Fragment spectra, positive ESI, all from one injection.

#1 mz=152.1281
59.049: 100 C3H7O+
88.004: 22
95.060: 4
97.010: 21
115.964: 4
117.091: 6 C6H13O2+
134.059: 5
Call: C6H18NO3+; most likely C6H14O3 as [M+NH4]+. No structure assigned. Likely class: Organooxygen compounds. Retention 3.9 min.
Ranked candidates for C6H14O3 [M+NH4]+: poly(propylene glycol) macromolecule, CC(O)COC(C)CO, p=12% | 1,1'-oxydi-2-propanol, CC(O)COCC(C)O, p=12% | 2-(1-hydroxypropan-2-yloxy)propan-1-ol, CC(CO)OC(C)CO, p=5% | none of these, p=71%

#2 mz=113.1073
56.050: 5 C3H6N+
58.065: 12 C3H8N+
68.050: 5 C4H6N+
69.045: 14 C3H5N2+
70.065: 100 C4H8N+
72.081: 8 C4H10N+
96.081: 76 C6H10N+
113.107: 74 C6H13N2+ precursor
Call: C6H13N2+; most likely C6H12N2 as [M+H]+. No structure assigned. Retention 3.9 min.
Ranked candidates for C6H12N2 [M+H]+: 2,4,5-trimethyl-2,3-dihydro-1H-imidazole, CC1=C(C)NC(C)N1, p=6% | 5,6-dimethyl-1,2,3,6-tetrahydropyrazine, CC1=NCCNC1C, p=6% | none of these, p=88%

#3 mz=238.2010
59.049: 100 C3H7O+
60.053: 15
87.044: 9 C4H7O2+
101.059: 24 C5H9O2+
103.075: 16 C5H11O2+
104.079: 9
114.883: 8
117.091: 11 C6H13O2+
167.153: 10
193.143: 19 C9H21O4+
Call: C11H28NO4+; most likely C11H24O4 as [M+NH4]+. No structure assigned. Likely class: Organooxygen compounds. Retention 3.9 min.
Ranked candidates for C11H24O4 [M+NH4]+: CCOC(C)OCC(C)OC(C)OCC, p=8% | 1-[1-(1-ethoxypropan-2-yloxy)propan-2-yloxy]propan-2-ol, CCOCC(C)OCC(C)OCC(C)O, p=4% | none of these, p=88%

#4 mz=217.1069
55.054: 34 C4H7+
59.049: 6 C3H7O+
67.054: 9 C5H7+
83.049: 45 C5H7O+
89.060: 18 C4H9O2+
93.901: 12
101.059: 39 C5H9O2+
111.044: 84 C6H7O2+
127.076: 16 C7H11O2+
129.055: 25 C6H9O3+
155.070: 94 C8H11O3+
173.081: 93 C8H13O4+
217.107: 100 C10H17O5+ precursor
Call: Composition C10H17O5+; not identified further. Retention 3.9 min.

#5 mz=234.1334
55.054: 8 C4H7+
83.049: 14 C5H7O+
89.060: 8 C4H9O2+
101.060: 13 C5H9O2+
111.044: 27 C6H7O2+
129.054: 12 C6H9O3+
150.100: 5
155.070: 36 C8H11O3+
173.081: 34 C8H13O4+
217.107: 100 C10H17O5+
Call: Composition C10H20NO5+; not identified further. Retention 3.9 min.

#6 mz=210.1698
57.034: 5 C3H5O+
59.049: 100 C3H7O+
70.065: 5
72.081: 6
97.076: 7
98.096: 6
111.091: 6
117.091: 20 C6H13O2+
125.107: 7
139.123: 48
167.154: 14
193.143: 7 C9H21O4+
Call: C9H24NO4+; most likely C9H20O4 as [M+NH4]+. No structure assigned. Likely class: Organooxygen compounds. Retention 3.9 min.
Ranked candidates for C9H20O4 [M+NH4]+: 2-[2-(2-hydroxypropoxy)propoxy]propan-1-ol, CC(O)COC(C)COC(C)CO, p=18% | 1-[2-(2-hydroxypropoxy)propoxy]propan-2-ol, CC(O)COCC(C)OCC(C)O, p=5% | none of these, p=77%

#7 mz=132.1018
69.070: 5 C5H9+
86.096: 100 C5H12N+
88.004: 10
89.002: 5
97.010: 13
98.007: 9
Call: Composition C6H14NO2+; not identified further. Likely class: Carboxylic acids and derivatives. Possibly formed in the source. Retention 3.9 min.

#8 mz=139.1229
56.050: 2 C3H6N+
56.942: 2
56.965: 3
68.050: 1 C4H6N+
70.065: 9 C4H8N+
71.086: 2 C5H11+
72.937: 2
80.070: 1
81.069: 2 C6H9+
84.081: 1 C5H10N+
91.063: 3
96.081: 4 C6H10N+
97.076: 20 C5H9N2+
98.096: 13 C6H12N+
110.083: 2
111.092: 19 C6H11N2+
113.964: 1
116.972: 3
120.921: 2
121.040: 5
122.096: 2 C8H12N+
131.974: 1
139.123: 100 C8H15N2+ precursor
Call: Composition C8H15N2+; not identified further. Retention 3.9 min.

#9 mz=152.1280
59.049: 100 C3H7O+
88.004: 17
97.009: 25
115.964: 5
117.091: 11 C6H13O2+
Call: C6H18NO3+; most likely C6H14O3 as [M+NH4]+. No structure assigned. Likely class: Organooxygen compounds. Retention 3.9 min.
Ranked candidates for C6H14O3 [M+NH4]+: poly(propylene glycol) macromolecule, CC(O)COC(C)CO, p=12% | 1,1'-oxydi-2-propanol, CC(O)COCC(C)O, p=12% | 2-(1-hydroxypropan-2-yloxy)propan-1-ol, CC(CO)OC(C)CO, p=5% | none of these, p=71%

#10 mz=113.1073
56.050: 7 C3H6N+
58.065: 10 C3H8N+
68.049: 9 C4H6N+
69.045: 10 C3H5N2+
70.065: 100 C4H8N+
72.081: 9 C4H10N+
96.081: 67 C6H10N+
113.107: 71 C6H13N2+ precursor
Call: C6H13N2+; most likely C6H12N2 as [M+H]+. No structure assigned. Retention 3.9 min.
Ranked candidates for C6H12N2 [M+H]+: 2,4,5-trimethyl-2,3-dihydro-1H-imidazole, CC1=C(C)NC(C)N1, p=6% | 5,6-dimethyl-1,2,3,6-tetrahydropyrazine, CC1=NCCNC1C, p=6% | none of these, p=88%

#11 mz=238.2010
56.050: 4
57.034: 5 C3H5O+
59.049: 100 C3H7O+
60.053: 15
64.887: 5
87.044: 12 C4H7O2+
101.060: 20 C5H9O2+
103.075: 14 C5H11O2+
117.091: 12 C6H13O2+
167.155: 6
193.143: 8 C9H21O4+
205.895: 4
Call: C11H28NO4+; most likely C11H24O4 as [M+NH4]+. No structure assigned. Likely class: Organooxygen compounds. Retention 3.9 min.
Ranked candidates for C11H24O4 [M+NH4]+: CCOC(C)OCC(C)OC(C)OCC, p=8% | 1-[1-(1-ethoxypropan-2-yloxy)propan-2-yloxy]propan-2-ol, CCOCC(C)OCC(C)OCC(C)O, p=4% | none of these, p=88%

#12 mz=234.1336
55.054: 8 C4H7+
58.039: 4
59.049: 4 C3H7O+
83.049: 12 C5H7O+
89.060: 14 C4H9O2+
89.894: 5
101.060: 15 C5H9O2+
102.142: 4
111.044: 34 C6H7O2+
129.055: 9 C6H9O3+
155.070: 44 C8H11O3+
173.081: 43 C8H13O4+
174.122: 5
196.927: 4
217.107: 100 C10H17O5+
217.775: 5
Call: Composition C10H20NO5+; not identified further. Retention 4.0 min.

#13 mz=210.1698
57.034: 5 C3H5O+
59.049: 100 C3H7O+
70.065: 5
72.081: 10
87.044: 5 C4H7O2+
97.076: 8
98.096: 6
100.112: 6
111.092: 10
117.091: 21 C6H13O2+
125.107: 4
139.123: 64
167.154: 18
193.144: 13 C9H21O4+
Call: C9H24NO4+; most likely C9H20O4 as [M+NH4]+. No structure assigned. Likely class: Organooxygen compounds. Retention 4.0 min.
Ranked candidates for C9H20O4 [M+NH4]+: 2-[2-(2-hydroxypropoxy)propoxy]propan-1-ol, CC(O)COC(C)COC(C)CO, p=18% | 1-[2-(2-hydroxypropoxy)propoxy]propan-2-ol, CC(O)COCC(C)OCC(C)O, p=5% | none of these, p=77%

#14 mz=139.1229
55.054: 2 C4H7+
56.050: 3 C3H6N+
56.942: 2
70.065: 8 C4H8N+
81.070: 3 C6H9+
84.081: 3 C5H10N+
96.081: 3 C6H10N+
97.076: 20 C5H9N2+
98.096: 14 C6H12N+
110.083: 3
111.092: 17 C6H11N2+
113.963: 2
116.972: 5
121.040: 5
121.075: 2
122.096: 4 C8H12N+
124.099: 2
139.123: 100 C8H15N2+ precursor
Call: Composition C8H15N2+; not identified further. Retention 4.0 min.

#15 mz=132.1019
69.070: 4 C5H9+
86.096: 100 C5H12N+
88.004: 10
89.002: 5
97.009: 17
98.007: 9
100.011: 4
132.102: 4 C6H14NO2+ precursor
Call: C6H14NO2+; most likely C6H13NO2 as [M+H]+. No structure assigned. Likely class: Carboxylic acids and derivatives. Retention 4.0 min.
Ranked candidates for C6H13NO2 [M+H]+: Leucine, CC(C)CC(N)C(=O)O, p=13% | Isoleucine, CCC(C)C(N)C(=O)O, p=6% | Norleucine, CCCCC(N)C(=O)O, p=4% | none of these, p=77%

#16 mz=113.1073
56.050: 6 C3H6N+
58.065: 15 C3H8N+
68.050: 7 C4H6N+
69.045: 17 C3H5N2+
70.065: 100 C4H8N+
72.081: 8 C4H10N+
79.054: 4
85.076: 6 C4H9N2+
96.044: 4
96.081: 80 C6H10N+
113.107: 71 C6H13N2+ precursor
Call: C6H13N2+; most likely C6H12N2 as [M+H]+. No structure assigned. Retention 4.0 min.
Ranked candidates for C6H12N2 [M+H]+: 2,4,5-trimethyl-2,3-dihydro-1H-imidazole, CC1=C(C)NC(C)N1, p=6% | 5,6-dimethyl-1,2,3,6-tetrahydropyrazine, CC1=NCCNC1C, p=6% | none of these, p=88%

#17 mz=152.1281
59.049: 100 C3H7O+
88.004: 41
97.010: 46
106.015: 6
115.964: 7
117.092: 7 C6H13O2+
124.087: 5
133.975: 5
134.061: 5
Call: C6H18NO3+; most likely C6H14O3 as [M+NH4]+. No structure assigned. Likely class: Organooxygen compounds. Retention 4.0 min.
Ranked candidates for C6H14O3 [M+NH4]+: poly(propylene glycol) macromolecule, CC(O)COC(C)CO, p=12% | 1,1'-oxydi-2-propanol, CC(O)COCC(C)O, p=12% | 2-(1-hydroxypropan-2-yloxy)propan-1-ol, CC(CO)OC(C)CO, p=5% | none of these, p=71%

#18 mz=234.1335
55.054: 11 C4H7+
83.049: 14 C5H7O+
89.060: 4 C4H9O2+
101.059: 9 C5H9O2+
111.044: 34 C6H7O2+
129.054: 11 C6H9O3+
147.066: 4 C6H11O4+
155.070: 37 C8H11O3+
173.081: 39 C8H13O4+
217.107: 100 C10H17O5+
Call: Composition C10H20NO5+; not identified further. Retention 4.0 min.

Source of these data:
MS platform: Q Exactive
Run type: blank
Dataset: BAAT knockout mouse metabolome
